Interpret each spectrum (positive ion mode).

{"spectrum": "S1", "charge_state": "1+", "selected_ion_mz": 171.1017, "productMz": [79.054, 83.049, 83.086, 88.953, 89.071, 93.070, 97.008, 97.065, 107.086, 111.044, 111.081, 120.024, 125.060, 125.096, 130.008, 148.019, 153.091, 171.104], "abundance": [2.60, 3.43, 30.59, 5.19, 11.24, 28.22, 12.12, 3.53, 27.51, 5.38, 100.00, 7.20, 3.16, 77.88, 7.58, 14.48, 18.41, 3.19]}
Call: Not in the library, but it fragments like 3-phenyllactic acid (O=C(O)C(O)Cc1ccccc1) offset by +4.0313 = +H4. Formula C9H14O3, [M+H]+. The scaffold is a hypothesis. RT = 259 s.
Fragment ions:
  m/z 79.054 C6H7+
  m/z 83.086 C6H11+
  m/z 93.070 C7H9+
  m/z 107.086 C8H11+
  m/z 111.081 C7H11O+
  m/z 125.060 C7H9O2+
  m/z 125.096 C8H13O+
  m/z 153.091 C9H13O2+
  m/z 171.104 C9H15O3+ (precursor)

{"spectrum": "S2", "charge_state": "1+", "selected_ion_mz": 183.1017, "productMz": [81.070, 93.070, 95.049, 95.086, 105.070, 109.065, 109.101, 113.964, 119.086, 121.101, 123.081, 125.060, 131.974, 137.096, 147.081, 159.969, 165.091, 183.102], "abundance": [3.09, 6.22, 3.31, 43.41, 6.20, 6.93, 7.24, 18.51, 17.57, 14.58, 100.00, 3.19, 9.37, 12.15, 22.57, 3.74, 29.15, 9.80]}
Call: Ion formula C10H15O3+; adduct and structure open. Confidence 1.00. RT = 259 s.
Fragment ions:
  m/z 93.070 C7H9+
  m/z 95.086 C7H11+
  m/z 105.070 C8H9+
  m/z 109.065 C7H9O+
  m/z 109.101 C8H13+
  m/z 119.086 C9H11+
  m/z 121.101 C9H13+
  m/z 123.081 C8H11O+
  m/z 137.096 C9H13O+
  m/z 147.081 C10H11O+
  m/z 165.091 C10H13O2+
  m/z 183.102 C10H15O3+ (precursor)

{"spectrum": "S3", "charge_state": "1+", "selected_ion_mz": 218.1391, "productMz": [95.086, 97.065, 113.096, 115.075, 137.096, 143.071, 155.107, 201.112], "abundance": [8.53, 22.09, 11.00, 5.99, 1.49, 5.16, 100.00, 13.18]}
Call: Ion formula C10H20NO4+; adduct and structure open. Confidence 1.00. RT = 262 s.
Fragment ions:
  m/z 95.086 C7H11+
  m/z 97.065 C6H9O+
  m/z 113.096 C7H13O+
  m/z 115.075 C6H11O2+
  m/z 143.071 C7H11O3+
  m/z 155.107 C9H15O2+
  m/z 201.112 C10H17O4+

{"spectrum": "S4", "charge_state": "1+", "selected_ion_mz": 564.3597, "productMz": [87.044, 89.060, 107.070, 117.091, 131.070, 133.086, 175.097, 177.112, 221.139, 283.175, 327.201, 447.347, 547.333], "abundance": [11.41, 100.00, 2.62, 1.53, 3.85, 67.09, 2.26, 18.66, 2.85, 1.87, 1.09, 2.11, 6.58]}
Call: Neutral formula C24H50O13 ([M+NH4]+); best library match dodecaethylene glycol, SMILES C(COCCOCCOCCOCCOCCOCCOCCOCCOCCO)OCCOCCO. Class: Organooxygen compounds. RT = 263 s.
Fragment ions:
  m/z 87.044 C4H7O2+
  m/z 89.060 C4H9O2+ (piece *CCOCCO)
  m/z 117.091 C6H13O2+
  m/z 131.070 C6H11O3+
  m/z 133.086 C6H13O3+ (piece *CCOCCOCCO)
  m/z 175.097 C8H15O4+
  m/z 177.112 C8H17O4+ (piece *CCOCCOCCOCCO)
  m/z 221.139 C10H21O5+ (piece *CCOCCOCCOCCOCCO)
  m/z 547.333 C24H51O13+

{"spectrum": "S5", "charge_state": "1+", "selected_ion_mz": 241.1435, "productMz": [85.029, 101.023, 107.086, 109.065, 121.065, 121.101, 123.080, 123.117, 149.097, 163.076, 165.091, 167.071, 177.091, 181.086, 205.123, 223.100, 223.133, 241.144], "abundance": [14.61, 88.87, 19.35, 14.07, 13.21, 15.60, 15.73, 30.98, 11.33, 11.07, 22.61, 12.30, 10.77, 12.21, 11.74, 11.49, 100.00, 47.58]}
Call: Ion C13H21O4+, likely [M+H]+ of C13H20O4; structure open. Confidence 0.95. RT = 265 s.
Fragment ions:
  m/z 85.029 C4H5O2+
  m/z 101.023 C4H5O3+
  m/z 107.086 C8H11+
  m/z 109.065 C7H9O+
  m/z 121.065 C8H9O+
  m/z 121.101 C9H13+
  m/z 123.080 C8H11O+
  m/z 123.117 C9H15+
  m/z 149.097 C10H13O+
  m/z 163.076 C10H11O2+
  m/z 165.091 C10H13O2+
  m/z 167.071 C9H11O3+
  m/z 177.091 C11H13O2+
  m/z 181.086 C10H13O3+
  m/z 205.123 C13H17O2+
  m/z 223.133 C13H19O3+
  m/z 241.144 C13H21O4+ (precursor)

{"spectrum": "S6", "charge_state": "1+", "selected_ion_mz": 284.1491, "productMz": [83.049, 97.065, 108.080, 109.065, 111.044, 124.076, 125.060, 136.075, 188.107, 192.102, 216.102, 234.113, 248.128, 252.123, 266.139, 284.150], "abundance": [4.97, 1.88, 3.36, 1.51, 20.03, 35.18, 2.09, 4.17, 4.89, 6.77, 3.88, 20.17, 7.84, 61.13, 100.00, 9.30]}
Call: Tentative composition C14H22NO5+. Confidence 0.53. RT = 267 s.
Fragment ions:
  m/z 83.049 C5H7O+
  m/z 111.044 C6H7O2+
  m/z 124.076 C7H10NO+
  m/z 136.075 C8H10NO+
  m/z 188.107 C12H14NO+
  m/z 192.102 C11H14NO2+
  m/z 234.113 C13H16NO3+
  m/z 248.128 C14H18NO3+
  m/z 252.123 C13H18NO4+
  m/z 266.139 C14H20NO4+
  m/z 284.150 C14H22NO5+ (precursor)

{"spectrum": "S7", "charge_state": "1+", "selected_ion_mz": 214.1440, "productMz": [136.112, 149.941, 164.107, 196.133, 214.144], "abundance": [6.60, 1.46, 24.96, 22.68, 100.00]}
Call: Ion C11H20NO3+, likely [M+H]+ of C11H19NO3; structure open. Confidence 0.93. RT = 268 s.
Fragment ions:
  m/z 136.112 C9H14N+
  m/z 164.107 C10H14NO+
  m/z 196.133 C11H18NO2+
  m/z 214.144 C11H20NO3+ (precursor)

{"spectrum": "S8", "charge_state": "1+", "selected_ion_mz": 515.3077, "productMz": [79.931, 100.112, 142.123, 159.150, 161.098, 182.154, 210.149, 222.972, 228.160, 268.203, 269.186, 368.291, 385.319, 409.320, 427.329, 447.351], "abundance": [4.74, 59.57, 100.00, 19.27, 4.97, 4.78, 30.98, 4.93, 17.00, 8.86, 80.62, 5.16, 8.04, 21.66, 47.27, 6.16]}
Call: Ion C24H43N4O8+, likely [M+H]+ of C24H42N4O8; structure open. Confidence 0.94. RT = 269 s.
Fragment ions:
  m/z 100.112 C6H14N+
  m/z 142.123 C8H16NO+
  m/z 159.150 C8H19N2O+
  m/z 182.154 C11H20NO+
  m/z 210.149 C12H20NO2+
  m/z 228.160 C12H22NO3+
  m/z 268.203 C14H26N3O2+
  m/z 269.186 C14H25N2O3+
  m/z 368.291 C20H38N3O3+
  m/z 427.329 C22H43N4O4+
Possible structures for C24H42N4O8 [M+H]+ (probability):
  O=C(O)CC(=O)NCCCCCCNC(=O)CCCCC(=O)NCCCCCCNC(=O)CC(=O)O (in silico) (18%)
  none of these (82%)

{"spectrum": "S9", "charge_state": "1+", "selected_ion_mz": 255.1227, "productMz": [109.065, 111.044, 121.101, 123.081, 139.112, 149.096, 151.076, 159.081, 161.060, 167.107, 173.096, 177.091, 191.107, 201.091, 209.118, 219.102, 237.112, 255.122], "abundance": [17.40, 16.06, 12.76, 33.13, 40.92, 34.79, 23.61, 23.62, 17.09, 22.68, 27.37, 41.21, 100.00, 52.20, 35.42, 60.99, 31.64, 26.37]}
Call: Ion formula C13H19O5+; adduct and structure open. Confidence 1.00. RT = 271 s.
Fragment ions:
  m/z 109.065 C7H9O+
  m/z 111.044 C6H7O2+
  m/z 121.101 C9H13+
  m/z 123.081 C8H11O+
  m/z 139.112 C9H15O+
  m/z 149.096 C10H13O+
  m/z 151.076 C9H11O2+
  m/z 159.081 C11H11O+
  m/z 161.060 C10H9O2+
  m/z 167.107 C10H15O2+
  m/z 173.096 C12H13O+
  m/z 177.091 C11H13O2+
  m/z 191.107 C12H15O2+
  m/z 201.091 C13H13O2+
  m/z 209.118 C12H17O3+
  m/z 219.102 C13H15O3+
  m/z 237.112 C13H17O4+
  m/z 255.122 C13H19O5+ (precursor)

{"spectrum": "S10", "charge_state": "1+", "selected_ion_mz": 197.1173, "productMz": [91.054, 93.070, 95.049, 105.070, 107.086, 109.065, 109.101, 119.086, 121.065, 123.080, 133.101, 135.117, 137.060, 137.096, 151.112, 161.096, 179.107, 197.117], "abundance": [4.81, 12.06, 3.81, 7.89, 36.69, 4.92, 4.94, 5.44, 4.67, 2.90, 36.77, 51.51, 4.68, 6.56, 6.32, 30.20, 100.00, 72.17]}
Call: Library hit: Loliolide; C11H16O3; [M+H]+; C1(O)CC(C)(C)C2=CC(=O)OC2(C)C1. RT = 271 s.
Fragment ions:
  m/z 91.054 C7H7+
  m/z 93.070 C7H9+
  m/z 95.049 C6H7O+
  m/z 105.070 C8H9+
  m/z 107.086 C8H11+
  m/z 109.065 C7H9O+
  m/z 109.101 C8H13+
  m/z 119.086 C9H11+
  m/z 121.065 C8H9O+
  m/z 123.080 C8H11O+
  m/z 133.101 C10H13+
  m/z 135.117 C10H15+
  m/z 137.060 C8H9O2+
  m/z 137.096 C9H13O+
  m/z 151.112 C10H15O+
  m/z 161.096 C11H13O+
  m/z 179.107 C11H15O2+
  m/z 197.117 C11H17O3+ (precursor)

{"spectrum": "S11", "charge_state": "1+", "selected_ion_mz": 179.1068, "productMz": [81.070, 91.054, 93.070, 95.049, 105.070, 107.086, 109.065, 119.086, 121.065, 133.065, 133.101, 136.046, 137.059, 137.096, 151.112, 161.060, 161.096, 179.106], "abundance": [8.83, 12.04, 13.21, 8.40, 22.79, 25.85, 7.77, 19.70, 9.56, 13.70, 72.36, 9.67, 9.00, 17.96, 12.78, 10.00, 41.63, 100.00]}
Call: Ion formula C11H15O2+; adduct and structure open. Confidence 1.00. RT = 272 s.
Fragment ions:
  m/z 81.070 C6H9+
  m/z 91.054 C7H7+
  m/z 93.070 C7H9+
  m/z 95.049 C6H7O+
  m/z 105.070 C8H9+
  m/z 107.086 C8H11+
  m/z 109.065 C7H9O+
  m/z 119.086 C9H11+
  m/z 121.065 C8H9O+
  m/z 133.065 C9H9O+
  m/z 133.101 C10H13+
  m/z 137.059 C8H9O2+
  m/z 137.096 C9H13O+
  m/z 151.112 C10H15O+
  m/z 161.096 C11H13O+
  m/z 179.106 C11H15O2+ (precursor)

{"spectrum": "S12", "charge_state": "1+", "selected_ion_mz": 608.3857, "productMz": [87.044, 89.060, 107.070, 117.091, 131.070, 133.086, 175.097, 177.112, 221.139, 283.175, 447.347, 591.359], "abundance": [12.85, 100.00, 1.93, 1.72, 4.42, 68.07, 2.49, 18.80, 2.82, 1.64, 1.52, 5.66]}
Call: Level 3: C26H54O14 | [M+NH4]+ | HO-PEG13-OH or isomer | OCCOCCOCCOCCOCCOCCOCCOCCOCCOCCOCCOCCOCCO. RT = 275 s.
Fragment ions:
  m/z 87.044 C4H7O2+
  m/z 89.060 C4H9O2+
  m/z 117.091 C6H13O2+
  m/z 133.086 C6H13O3+
  m/z 177.112 C8H17O4+
  m/z 221.139 C10H21O5+

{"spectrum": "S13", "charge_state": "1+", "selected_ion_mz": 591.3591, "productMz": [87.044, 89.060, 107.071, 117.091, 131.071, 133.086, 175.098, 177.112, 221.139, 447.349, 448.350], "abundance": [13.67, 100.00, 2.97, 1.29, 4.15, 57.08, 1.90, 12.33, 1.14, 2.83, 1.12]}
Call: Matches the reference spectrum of HO-PEG13-OH. Formula C26H54O14, ion [M+H]+, structure OCCOCCOCCOCCOCCOCCOCCOCCOCCOCCOCCOCCOCCO. RT = 275 s.
Fragment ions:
  m/z 87.044 C4H7O2+
  m/z 89.060 C4H9O2+ (piece *CCOCCO)
  m/z 117.091 C6H13O2+
  m/z 131.071 C6H11O3+
  m/z 133.086 C6H13O3+ (piece *CCOCCOCCO)
  m/z 175.098 C8H15O4+
  m/z 177.112 C8H17O4+ (piece *CCOCCOCCOCCO)
  m/z 221.139 C10H21O5+ (piece *CCOCCOCCOCCOCCO)

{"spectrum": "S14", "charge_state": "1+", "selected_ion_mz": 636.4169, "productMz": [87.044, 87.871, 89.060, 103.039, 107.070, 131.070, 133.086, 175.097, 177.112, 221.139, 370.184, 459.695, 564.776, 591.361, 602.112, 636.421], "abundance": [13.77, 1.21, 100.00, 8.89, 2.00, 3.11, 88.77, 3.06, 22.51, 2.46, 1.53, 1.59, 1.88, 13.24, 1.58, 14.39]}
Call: Ion C28H62NO14+, likely [M+NH4]+ of C28H58O14; structure open. Confidence 0.93. RT = 276 s.
Fragment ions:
  m/z 87.044 C4H7O2+
  m/z 89.060 C4H9O2+
  m/z 103.039 C4H7O3+
  m/z 133.086 C6H13O3+
  m/z 177.112 C8H17O4+
  m/z 591.361 C26H55O14+
  m/z 636.421 C28H62NO14+ (precursor)
Possible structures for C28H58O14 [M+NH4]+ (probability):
  CCOCCOCCOCCOCCOCCOCCOCCOCCOCCOCCOCCOCCOCCO (19%)
  OCCOCCOCCOCCOCCOCCOCCCCOCCOCCOCCOCCOCCOCCO (in silico) (13%)
  none of these (68%)

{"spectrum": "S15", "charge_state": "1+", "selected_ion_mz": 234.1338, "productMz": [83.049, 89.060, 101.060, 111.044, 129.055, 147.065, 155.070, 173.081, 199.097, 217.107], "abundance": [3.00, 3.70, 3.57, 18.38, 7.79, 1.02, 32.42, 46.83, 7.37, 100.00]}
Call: Ion formula C10H20NO5+; adduct and structure open. Confidence 1.00. RT = 277 s.
Fragment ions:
  m/z 111.044 C6H7O2+
  m/z 129.055 C6H9O3+
  m/z 155.070 C8H11O3+
  m/z 173.081 C8H13O4+
  m/z 199.097 C10H15O4+
  m/z 217.107 C10H17O5+

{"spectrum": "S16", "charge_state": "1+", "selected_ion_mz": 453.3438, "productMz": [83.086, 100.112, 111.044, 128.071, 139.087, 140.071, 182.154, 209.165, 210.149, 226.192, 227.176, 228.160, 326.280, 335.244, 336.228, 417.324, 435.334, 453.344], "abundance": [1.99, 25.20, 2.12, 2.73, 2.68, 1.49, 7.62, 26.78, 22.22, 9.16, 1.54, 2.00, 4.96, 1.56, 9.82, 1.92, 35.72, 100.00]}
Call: Ion formula C24H45N4O4+; adduct and structure open. Class: Lactams. Confidence 1.00. RT = 278 s.
Fragment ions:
  m/z 83.086 C6H11+
  m/z 100.112 C6H14N+
  m/z 111.044 C6H7O2+
  m/z 128.071 C6H10NO2+
  m/z 139.087 C7H11N2O+
  m/z 140.071 C7H10NO2+
  m/z 182.154 C11H20NO+
  m/z 209.165 C12H21N2O+
  m/z 210.149 C12H20NO2+
  m/z 226.192 C12H24N3O+
  m/z 227.176 C12H23N2O2+
  m/z 228.160 C12H22NO3+
  m/z 326.280 C18H36N3O2+
  m/z 335.244 C18H31N4O2+
  m/z 336.228 C18H30N3O3+
  m/z 417.324 C24H41N4O2+
  m/z 435.334 C24H43N4O3+
  m/z 453.344 C24H45N4O4+ (precursor)

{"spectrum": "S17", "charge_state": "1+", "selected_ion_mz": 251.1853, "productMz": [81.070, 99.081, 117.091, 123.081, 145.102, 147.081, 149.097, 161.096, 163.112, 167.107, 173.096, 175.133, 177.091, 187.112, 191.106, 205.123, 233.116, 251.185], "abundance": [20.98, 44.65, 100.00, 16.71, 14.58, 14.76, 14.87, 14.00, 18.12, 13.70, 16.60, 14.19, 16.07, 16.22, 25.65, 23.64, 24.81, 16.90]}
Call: Ion C12H27O5+, likely [M+H]+ of C12H26O5; structure open. Class: Organooxygen compounds. Confidence 0.96. RT = 281 s.
Fragment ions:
  m/z 81.070 C6H9+
  m/z 99.081 C6H11O+
  m/z 117.091 C6H13O2+
  m/z 123.081 C8H11O+
  m/z 149.097 C10H13O+
  m/z 163.112 C11H15O+
  m/z 167.107 C10H15O2+
  m/z 175.133 C9H19O3+
  m/z 251.185 C12H27O5+ (precursor)

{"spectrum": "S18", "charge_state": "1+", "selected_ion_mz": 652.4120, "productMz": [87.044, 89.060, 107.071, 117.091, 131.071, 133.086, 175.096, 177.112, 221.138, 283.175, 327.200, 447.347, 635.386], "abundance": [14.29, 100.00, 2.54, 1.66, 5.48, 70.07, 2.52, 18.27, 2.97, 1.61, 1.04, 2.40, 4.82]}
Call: Formula C28H58O15, ion [M+NH4]+. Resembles HO-PEG14-OH (OCCOCCOCCOCCOCCOCCOCCOCCOCCOCCOCCOCCOCCOCCO) but not peak for peak; possibly an isomer. RT = 284 s.
Fragment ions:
  m/z 87.044 C4H7O2+
  m/z 89.060 C4H9O2+
  m/z 117.091 C6H13O2+
  m/z 131.071 C6H11O3+
  m/z 133.086 C6H13O3+
  m/z 175.096 C8H15O4+
  m/z 177.112 C8H17O4+
  m/z 221.138 C10H21O5+
  m/z 635.386 C28H59O15+

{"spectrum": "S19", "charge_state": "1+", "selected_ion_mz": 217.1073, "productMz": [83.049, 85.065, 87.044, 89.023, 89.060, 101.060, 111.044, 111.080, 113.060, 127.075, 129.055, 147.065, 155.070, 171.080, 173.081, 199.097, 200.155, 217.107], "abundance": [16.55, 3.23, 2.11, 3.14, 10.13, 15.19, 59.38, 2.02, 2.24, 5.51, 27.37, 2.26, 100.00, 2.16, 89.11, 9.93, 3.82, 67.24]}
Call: Ion formula C10H17O5+; adduct and structure open. May be an in-source fragment. Confidence 0.99. RT = 285 s.
Fragment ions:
  m/z 83.049 C5H7O+
  m/z 89.060 C4H9O2+
  m/z 101.060 C5H9O2+
  m/z 111.044 C6H7O2+
  m/z 127.075 C7H11O2+
  m/z 129.055 C6H9O3+
  m/z 155.070 C8H11O3+
  m/z 173.081 C8H13O4+
  m/z 199.097 C10H15O4+
  m/z 217.107 C10H17O5+ (precursor)

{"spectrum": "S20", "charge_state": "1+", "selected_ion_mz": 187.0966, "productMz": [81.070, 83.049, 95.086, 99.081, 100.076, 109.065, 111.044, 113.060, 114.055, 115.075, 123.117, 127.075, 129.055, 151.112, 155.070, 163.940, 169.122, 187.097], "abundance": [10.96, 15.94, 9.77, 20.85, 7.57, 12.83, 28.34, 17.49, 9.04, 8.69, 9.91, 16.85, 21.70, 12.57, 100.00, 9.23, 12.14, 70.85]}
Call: Ion formula C9H15O4+; adduct and structure open. Confidence 0.99. RT = 287 s.
Fragment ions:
  m/z 81.070 C6H9+
  m/z 83.049 C5H7O+
  m/z 95.086 C7H11+
  m/z 99.081 C6H11O+
  m/z 109.065 C7H9O+
  m/z 111.044 C6H7O2+
  m/z 113.060 C6H9O2+
  m/z 115.075 C6H11O2+
  m/z 127.075 C7H11O2+
  m/z 129.055 C6H9O3+
  m/z 155.070 C8H11O3+
  m/z 187.097 C9H15O4+ (precursor)

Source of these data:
Sample origin: Pseudo-nitzschia multiseries
Mass spectrometer: Q-Exactive
Run details: material: culture dissolved organic matter; extract: filtered (DOM)
Study: Pseudonitzschia Metabolomes
MassIVE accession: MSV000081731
